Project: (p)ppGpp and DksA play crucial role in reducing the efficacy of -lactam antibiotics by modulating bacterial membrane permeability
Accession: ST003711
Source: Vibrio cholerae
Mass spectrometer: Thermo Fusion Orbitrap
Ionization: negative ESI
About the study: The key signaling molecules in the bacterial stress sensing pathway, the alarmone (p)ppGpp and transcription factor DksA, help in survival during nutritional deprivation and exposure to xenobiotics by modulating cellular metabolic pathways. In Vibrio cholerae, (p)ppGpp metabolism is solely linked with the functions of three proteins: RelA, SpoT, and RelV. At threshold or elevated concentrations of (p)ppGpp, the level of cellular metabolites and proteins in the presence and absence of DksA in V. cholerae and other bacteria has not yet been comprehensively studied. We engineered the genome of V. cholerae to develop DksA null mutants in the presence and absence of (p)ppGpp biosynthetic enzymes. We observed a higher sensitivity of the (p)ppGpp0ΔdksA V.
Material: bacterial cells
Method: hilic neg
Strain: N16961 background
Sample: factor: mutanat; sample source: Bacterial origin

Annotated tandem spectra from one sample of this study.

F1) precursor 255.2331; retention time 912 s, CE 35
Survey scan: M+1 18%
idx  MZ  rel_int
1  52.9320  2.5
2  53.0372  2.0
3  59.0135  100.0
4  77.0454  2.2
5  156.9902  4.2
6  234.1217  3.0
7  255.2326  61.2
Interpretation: C16H31O2-; most likely C16H32O2 as [M-H]-. No structure assigned.
Peak assignments: 59.0135 C2H3O2- loss of C14H28; 255.2326 precursor
Ranked candidates for C16H32O2 [M-H]-: Tetradecyl acetate, CCCCCCCCCCCCCCOC(C)=O: 0.15; tetradecan-2-yl acetate, CCCCCCCCCCCCC(C)OC(C)=O: 0.05; tetradecan-5-yl acetate, CCCCCCCCCC(CCCC)OC(C)=O: 0.03; something else: 0.77

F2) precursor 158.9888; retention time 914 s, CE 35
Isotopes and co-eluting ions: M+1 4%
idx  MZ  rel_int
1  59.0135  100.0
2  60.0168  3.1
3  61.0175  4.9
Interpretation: No confident match or formula.

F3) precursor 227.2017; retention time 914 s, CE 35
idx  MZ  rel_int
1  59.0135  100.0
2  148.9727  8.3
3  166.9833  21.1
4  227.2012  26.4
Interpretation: C14H27O2-; most likely C14H28O2 as [M-H]-. No structure assigned.
Peak assignments: 59.0135 C2H3O2- loss of C12H24; 227.2012 precursor
Ranked candidates for C14H28O2 [M-H]-: Dodecyl acetate, CCCCCCCCCCCCOC(C)=O: 0.11; Myristic acid, CCCCCCCCCCCCCC(=O)O: 0.10; something else: 0.79

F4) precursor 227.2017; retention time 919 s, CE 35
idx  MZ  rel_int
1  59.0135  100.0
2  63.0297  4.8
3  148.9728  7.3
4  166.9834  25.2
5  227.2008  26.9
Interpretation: C14H27O2-; most likely C14H28O2 as [M-H]-. No structure assigned. Class: Fatty Acyls.
Peak assignments: 59.0135 C2H3O2- loss of C12H24; 227.2008 precursor
Ranked candidates for C14H28O2 [M-H]-: Dodecyl acetate, CCCCCCCCCCCCOC(C)=O: 0.11; Myristic acid, CCCCCCCCCCCCCC(=O)O: 0.10; something else: 0.79

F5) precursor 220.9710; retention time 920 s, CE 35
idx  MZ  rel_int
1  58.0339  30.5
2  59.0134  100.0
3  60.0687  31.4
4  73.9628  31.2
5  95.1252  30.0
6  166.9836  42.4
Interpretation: No confident match or formula.

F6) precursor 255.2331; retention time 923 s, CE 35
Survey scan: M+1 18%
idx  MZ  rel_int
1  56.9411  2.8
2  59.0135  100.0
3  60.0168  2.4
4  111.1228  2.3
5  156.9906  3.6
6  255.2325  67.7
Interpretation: C16H31O2-; most likely C16H32O2 as [M-H]-. No structure assigned.
Peak assignments: 59.0135 C2H3O2- loss of C14H28; 255.2325 precursor
Ranked candidates for C16H32O2 [M-H]-: Palmitic acid, CCCCCCCCCCCCCCCC(=O)O: 0.30; Tetradecyl acetate, CCCCCCCCCCCCCCOC(C)=O: 0.07; something else: 0.63

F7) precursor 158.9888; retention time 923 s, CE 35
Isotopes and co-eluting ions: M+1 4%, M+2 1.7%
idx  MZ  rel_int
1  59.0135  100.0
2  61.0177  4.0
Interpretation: Unknown.

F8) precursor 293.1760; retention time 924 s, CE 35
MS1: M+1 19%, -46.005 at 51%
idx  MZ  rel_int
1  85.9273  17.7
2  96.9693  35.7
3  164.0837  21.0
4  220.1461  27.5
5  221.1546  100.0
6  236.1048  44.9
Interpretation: Composition C17H25O4-; not identified further.
Peak assignments: 164.0837 C10H12O2-•; 220.1461 C14H20O2-•; 221.1546 C14H21O2- loss of C3H4O2; 236.1048 C13H16O4-•

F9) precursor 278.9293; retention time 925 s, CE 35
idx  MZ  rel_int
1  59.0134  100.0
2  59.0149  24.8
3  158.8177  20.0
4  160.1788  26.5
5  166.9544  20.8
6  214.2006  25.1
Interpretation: No annotation.

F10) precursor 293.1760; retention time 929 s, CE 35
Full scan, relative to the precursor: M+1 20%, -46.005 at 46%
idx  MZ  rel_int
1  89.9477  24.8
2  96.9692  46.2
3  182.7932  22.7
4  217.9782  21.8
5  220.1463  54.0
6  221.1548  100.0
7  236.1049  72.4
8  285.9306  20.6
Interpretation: Composition C17H25O4-; not identified further.
Peak assignments: 220.1463 C14H20O2-•; 221.1548 C14H21O2- loss of C3H4O2; 236.1049 C13H16O4-•

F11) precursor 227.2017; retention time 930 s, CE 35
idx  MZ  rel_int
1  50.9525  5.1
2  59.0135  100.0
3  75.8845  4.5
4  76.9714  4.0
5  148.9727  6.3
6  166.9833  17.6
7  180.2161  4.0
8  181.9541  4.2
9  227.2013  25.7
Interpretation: C14H27O2-; most likely C14H28O2 as [M-H]-. No structure assigned.
Peak assignments: 59.0135 C2H3O2- loss of C12H24; 227.2013 precursor
Ranked candidates for C14H28O2 [M-H]-: Dodecyl acetate, CCCCCCCCCCCCOC(C)=O: 0.11; Myristic acid, CCCCCCCCCCCCCC(=O)O: 0.10; something else: 0.79

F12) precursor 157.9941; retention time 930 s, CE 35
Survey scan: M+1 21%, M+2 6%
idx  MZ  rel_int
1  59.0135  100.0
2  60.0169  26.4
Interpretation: Unknown.

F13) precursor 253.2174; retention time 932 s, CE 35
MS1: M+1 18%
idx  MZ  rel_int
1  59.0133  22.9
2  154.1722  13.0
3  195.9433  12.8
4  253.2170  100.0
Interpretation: Composition C16H29O2-; not identified further.
Peak assignments: 59.0133 C2H3O2- loss of C14H26; 253.2170 precursor
Ranked candidates for C16H30O2 [M-H]-: 11Z-Tetradecenyl acetate, CCC=CCCCCCCCCCCOC(C)=O: 0.25; 12-methyltridec-11-enyl acetate, CC(=O)OCCCCCCCCCCC=C(C)C: 0.04; something else: 0.71

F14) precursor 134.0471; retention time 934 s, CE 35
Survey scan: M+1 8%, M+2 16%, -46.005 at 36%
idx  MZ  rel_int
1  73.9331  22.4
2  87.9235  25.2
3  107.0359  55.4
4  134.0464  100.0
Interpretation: Composition C5H4N5-; not identified further.
Peak assignments: 107.0359 C4H3N4- loss of HCN; 134.0464 precursor

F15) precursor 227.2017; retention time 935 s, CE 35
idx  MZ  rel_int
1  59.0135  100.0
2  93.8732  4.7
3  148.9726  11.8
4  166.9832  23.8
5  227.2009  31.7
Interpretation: C14H27O2-; most likely C14H28O2 as [M-H]-. No structure assigned.
Peak assignments: 59.0135 C2H3O2- loss of C12H24; 227.2009 precursor
Ranked candidates for C14H28O2 [M-H]-: Dodecyl acetate, CCCCCCCCCCCCOC(C)=O: 0.11; Myristic acid, CCCCCCCCCCCCCC(=O)O: 0.10; something else: 0.79

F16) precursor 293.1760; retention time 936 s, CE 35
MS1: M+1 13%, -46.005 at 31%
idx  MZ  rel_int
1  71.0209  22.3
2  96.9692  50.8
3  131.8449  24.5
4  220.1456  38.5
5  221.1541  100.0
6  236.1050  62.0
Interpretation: Composition C17H25O4-; not identified further.
Peak assignments: 220.1456 C14H20O2-•; 221.1541 C14H21O2- loss of C3H4O2; 236.1050 C13H16O4-•

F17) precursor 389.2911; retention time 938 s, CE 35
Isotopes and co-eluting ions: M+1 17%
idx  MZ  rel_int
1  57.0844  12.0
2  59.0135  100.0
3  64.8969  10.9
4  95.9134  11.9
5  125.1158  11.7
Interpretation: Composition C21H41O6-; not identified further.
Peak assignments: 59.0135 C2H3O2-

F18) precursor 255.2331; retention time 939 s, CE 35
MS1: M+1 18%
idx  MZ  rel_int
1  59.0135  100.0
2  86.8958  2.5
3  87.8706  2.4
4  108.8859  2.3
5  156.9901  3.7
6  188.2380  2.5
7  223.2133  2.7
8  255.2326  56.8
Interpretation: C16H31O2-; most likely C16H32O2 as [M-H]-. No structure assigned.
Peak assignments: 59.0135 C2H3O2- loss of C14H28; 255.2326 precursor
Ranked candidates for C16H32O2 [M-H]-: Tetradecyl acetate, CCCCCCCCCCCCCCOC(C)=O: 0.15; tetradecan-2-yl acetate, CCCCCCCCCCCCC(C)OC(C)=O: 0.03; tetradecan-5-yl acetate, CCCCCCCCCC(CCCC)OC(C)=O: 0.03; something else: 0.79

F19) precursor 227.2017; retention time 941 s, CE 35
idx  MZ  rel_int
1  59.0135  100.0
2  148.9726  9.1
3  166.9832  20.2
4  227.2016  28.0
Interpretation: C14H27O2-; most likely C14H28O2 as [M-H]-. No structure assigned.
Peak assignments: 59.0135 C2H3O2- loss of C12H24; 227.2016 precursor
Ranked candidates for C14H28O2 [M-H]-: Dodecyl acetate, CCCCCCCCCCCCOC(C)=O: 0.11; Myristic acid, CCCCCCCCCCCCCC(=O)O: 0.10; something else: 0.79

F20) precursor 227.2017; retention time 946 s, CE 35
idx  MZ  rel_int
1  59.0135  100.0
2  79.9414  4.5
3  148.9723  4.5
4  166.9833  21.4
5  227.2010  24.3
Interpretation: C14H27O2-; most likely C14H28O2 as [M-H]-. No structure assigned. Class: Fatty Acyls.
Peak assignments: 59.0135 C2H3O2- loss of C12H24; 227.2010 precursor
Ranked candidates for C14H28O2 [M-H]-: Dodecyl acetate, CCCCCCCCCCCCOC(C)=O: 0.11; Myristic acid, CCCCCCCCCCCCCC(=O)O: 0.10; something else: 0.79
